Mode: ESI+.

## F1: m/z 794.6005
x=794.6055 y=100 C46H85NO7P+ (precursor)
x=104.1075 y=19 C5H14NO+
x=184.0704 y=16
x=737.4436 y=14
x=125.0022 y=11
x=655.5716 y=9
x=780.5451 y=9
x=787.6005 y=7
x=792.5287 y=6
x=786.6199 y=5
x=656.5792 y=5
x=738.4808 y=5
x=785.5775 y=5
x=115.0695 y=5
x=784.5746 y=5
x=107.0801 y=5
x=774.5845 y=4
x=790.7867 y=4
Interpretation: [M+H]+ of PC O-38:5, C46H84NO7P (rule-based lipid annotation). Sum composition; the individual chains are not resolved. tR 658 s.

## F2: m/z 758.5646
x=758.5665 y=100 C42H81NO8P+ (precursor)
x=124.9970 y=11
x=184.0739 y=9 C12H10NO+
x=104.1021 y=1
x=98.9801 y=1
x=86.0887 y=1
Interpretation: Lipid: PC 34:2 (C42H80NO8P, [M+H]+). Sum composition; the individual chains are not resolved. tR 498 s.

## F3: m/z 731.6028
x=731.6057 y=100 C41H84N2O6P+ (precursor)
x=184.0729 y=12 C5H15NO4P+
x=124.9999 y=9 C2H6O4P+
x=729.4828 y=4
x=98.9824 y=3
x=591.5295 y=3
x=715.4615 y=2
x=104.1047 y=2
x=728.5331 y=2
x=713.5843 y=2
x=86.0930 y=2
x=714.6299 y=2
x=717.4990 y=1
x=610.3245 y=1
x=589.5646 y=1
x=386.3839 y=1
x=363.9612 y=1
x=670.4018 y=1
Interpretation: SM 36:1;O2, C41H83N2O6P, [M+H]+; sphingomyelin by its class-specific fragments. Sum composition; the individual chains are not resolved. tR 678 s.

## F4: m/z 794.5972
x=794.6028 y=100 C46H85NO7P+ (precursor)
x=184.0711 y=17 C5H15NO4P+
x=785.5824 y=15
x=654.5438 y=15
x=780.5547 y=15
x=124.9966 y=15
x=758.5500 y=11
x=786.5948 y=10
x=781.5252 y=8
x=104.1079 y=7
x=655.5706 y=7
x=737.4421 y=7
x=657.5507 y=6
x=98.9798 y=6
x=627.4670 y=6 C36H68O6P+
x=784.6146 y=6
x=315.2758 y=6
x=405.1993 y=6 C19H34O7P+
Interpretation: [M+H]+ of PC O-38:5, C46H84NO7P (rule-based lipid annotation). tR 587 s.

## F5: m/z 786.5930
x=786.5923 y=100 C44H85NO8P+ (precursor)
x=516.3995 y=15
x=493.3893 y=12 C30H53O5+
x=184.0736 y=9
x=769.5820 y=9
x=769.7661 y=5
x=684.4113 y=5
x=418.8810 y=3
x=784.3994 y=2
x=669.9619 y=2
Interpretation: Fragments are those of a phosphatidylcholine. Mass fits PC 36:2, C44H84NO8P, as [M+H]+. Only the total of carbons and double bonds is known. tR 723 s.

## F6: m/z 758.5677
x=758.5651 y=100 C42H81NO8P+ (precursor)
x=184.0735 y=6
x=124.9984 y=3 C2H6O4P+
x=100.9781 y=2
x=222.1915 y=2
x=339.4196 y=1
x=104.1109 y=1
x=369.2220 y=1 C27H29O+
x=98.9697 y=1
x=756.4598 y=1
x=480.3889 y=1
x=525.3423 y=1
x=109.1113 y=1
x=152.0268 y=1
x=299.0498 y=1
x=339.1404 y=1
x=615.2120 y=1
x=753.9728 y=1
Interpretation: PC 34:2, C42H80NO8P, [M+H]+; phosphatidylcholine by its class-specific fragments. tR 745 s.

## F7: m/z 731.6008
x=731.6025 y=100 C41H84N2O6P+ (precursor)
x=124.9989 y=15 C2H6O4P+
x=184.0723 y=13 C5H15NO4P+
x=104.1037 y=8
x=98.9802 y=7
x=185.0799 y=3
x=337.2794 y=3
x=713.5925 y=3 C41H82N2O5P+ (H2O lost)
x=728.4849 y=2
x=340.2809 y=2 C20H38NO3+
x=729.4793 y=2
x=493.4578 y=1 C32H61O3+
x=505.3381 y=1 C25H50N2O6P+
x=419.7926 y=1
x=136.1147 y=1
x=588.5541 y=1
x=388.1839 y=1
x=591.5082 y=1 C34H72O5P+
Interpretation: Level 3: SM 36:1;O2 | C41H83N2O6P | [M+H]+. Sum composition; the individual chains are not resolved. tR 577 s.

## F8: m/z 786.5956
x=786.6010 y=100 C44H85NO8P+ (precursor)
x=124.9953 y=7
x=184.0739 y=6 C12H10NO+
x=104.1055 y=5 C5H14NO+
x=98.9845 y=1 H4O4P+
x=571.7762 y=1
x=126.0021 y=1
x=341.0573 y=1
x=783.0009 y=1
x=185.0655 y=1
x=720.3127 y=1
x=540.3168 y=1
x=447.9525 y=1
x=740.2903 y=1
x=285.0890 y=1
x=429.0485 y=1
x=444.1639 y=1
x=256.0233 y=1
Interpretation: [M+H]+ of PC 36:2, C44H84NO8P (rule-based lipid annotation). tR 507 s.

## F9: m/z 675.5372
x=675.5320 y=100
x=124.9989 y=22 C2H6O4P+
x=184.0723 y=11 C5H15NO4P+
x=535.4256 y=11
x=104.1018 y=10
x=392.1834 y=10
x=86.0943 y=7
x=408.0056 y=7
x=590.8788 y=6
x=673.4370 y=6
x=98.9776 y=6
x=302.0247 y=5
x=468.9278 y=5
x=121.0988 y=5
x=126.0110 y=5
x=603.5381 y=5
x=128.0055 y=5
x=600.4808 y=5
Interpretation: Level 3: SM 32:1;O2 | C37H75N2O6P | [M+H]+. Only the total of carbons and double bonds is known. tR 501 s.

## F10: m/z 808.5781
x=808.5810 y=100 C46H83NO8P+ (precursor)
x=184.0730 y=49 C5H15NO4P+
x=124.9973 y=29
x=104.1051 y=15
x=264.2655 y=8 C18H34N+
x=626.5199 y=5 C37H73NO4P+
x=750.5150 y=5
x=794.6688 y=5
x=528.3190 y=4
x=749.4952 y=4
x=121.1067 y=4
x=685.2650 y=3
x=322.8897 y=3
x=98.9750 y=3
x=604.3879 y=3
x=806.5213 y=3
x=468.2505 y=3 C24H39NO6P+
x=260.9966 y=3
Interpretation: [M+H]+ of PC 38:5, C46H82NO8P (rule-based lipid annotation). Sum composition; the individual chains are not resolved. tR 696 s.

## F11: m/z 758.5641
x=758.5627 y=100 C42H81NO8P+ (precursor)
x=125.0027 y=6
x=184.0744 y=5 C12H10NO+
x=571.2628 y=1
x=376.9556 y=1
x=317.9727 y=1
x=620.4804 y=1 C41H64O4+•
x=110.0597 y=1 C6H8NO+
x=285.0646 y=1 C16H14O3P+
x=384.9600 y=1
x=313.2085 y=1
x=469.7303 y=1
x=515.9018 y=1
x=184.1745 y=1
x=747.2136 y=1
x=141.0543 y=1 C7H9O3+
x=368.1780 y=1
x=469.3661 y=1
Interpretation: Lipid: PC 34:2 (C42H80NO8P, [M+H]+). tR 473 s.

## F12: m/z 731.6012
x=731.5989 y=100 C41H84N2O6P+ (precursor)
x=124.9980 y=16
x=184.0716 y=14 C5H15NO4P+
x=455.3361 y=9
x=111.0508 y=9
x=655.0074 y=9
x=493.8630 y=8
x=337.2767 y=8
x=499.7921 y=8
x=611.1230 y=8
x=428.8038 y=7
x=616.3547 y=7
x=98.9834 y=7 H4O4P+
x=110.0834 y=7
x=398.9062 y=7
x=438.0749 y=7
x=578.9012 y=7
x=401.9438 y=6
Interpretation: Level 3: SM 36:1;O2 | C41H83N2O6P | [M+H]+. tR 480 s.

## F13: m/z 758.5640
x=758.5703 y=100 C42H81NO8P+ (precursor)
x=125.0032 y=10
x=184.0725 y=6 C5H15NO4P+
x=86.0899 y=2
x=496.3433 y=1
x=103.0923 y=1
x=487.1015 y=1
x=153.1028 y=1
x=657.8613 y=1
x=339.0209 y=1
x=389.9518 y=1
x=479.3293 y=1
x=101.0685 y=1
x=104.1107 y=1
x=512.9045 y=1
x=755.6191 y=1
x=735.4978 y=1
x=301.1781 y=1
Interpretation: Fragments are those of a phosphatidylcholine. Mass fits PC 34:2, C42H80NO8P, as [M+H]+. Sum composition; the individual chains are not resolved. tR 476 s.

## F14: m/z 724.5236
x=361.2739 y=100 C23H37O3+
x=724.5284 y=70 C41H75NO7P+ (precursor)
x=364.2542 y=58
x=583.5090 y=41 C39H67O3+
x=362.2804 y=31
x=484.2847 y=26
x=721.5865 y=22
x=584.5036 y=15 C38H66NO3+
x=266.2838 y=13 C18H36N+
x=363.2571 y=12
x=722.6060 y=11
x=365.2568 y=10
x=95.0818 y=10
x=287.2351 y=9 C20H31O+
x=124.9884 y=8
x=105.0636 y=7
x=665.4733 y=7
x=664.4625 y=6 C38H67NO6P+ (C3H8O lost)
Interpretation: C41H75NO7P+; most likely C41H74NO7P as [M+H]+. No structure assigned. Class: Glycerophospholipids. (p = 0.92). tR 634 s.

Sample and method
Species: Homo sapiens
Instrument: micrOTOF-Q II
Study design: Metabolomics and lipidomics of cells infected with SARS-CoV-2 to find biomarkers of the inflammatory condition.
Method: HPLC-MS, micrOTOF-Q II
Title: Study on the metabolomics and lipidomics approach of cells infected by SARS-CoV-2 virus (Brazil)
MassIVE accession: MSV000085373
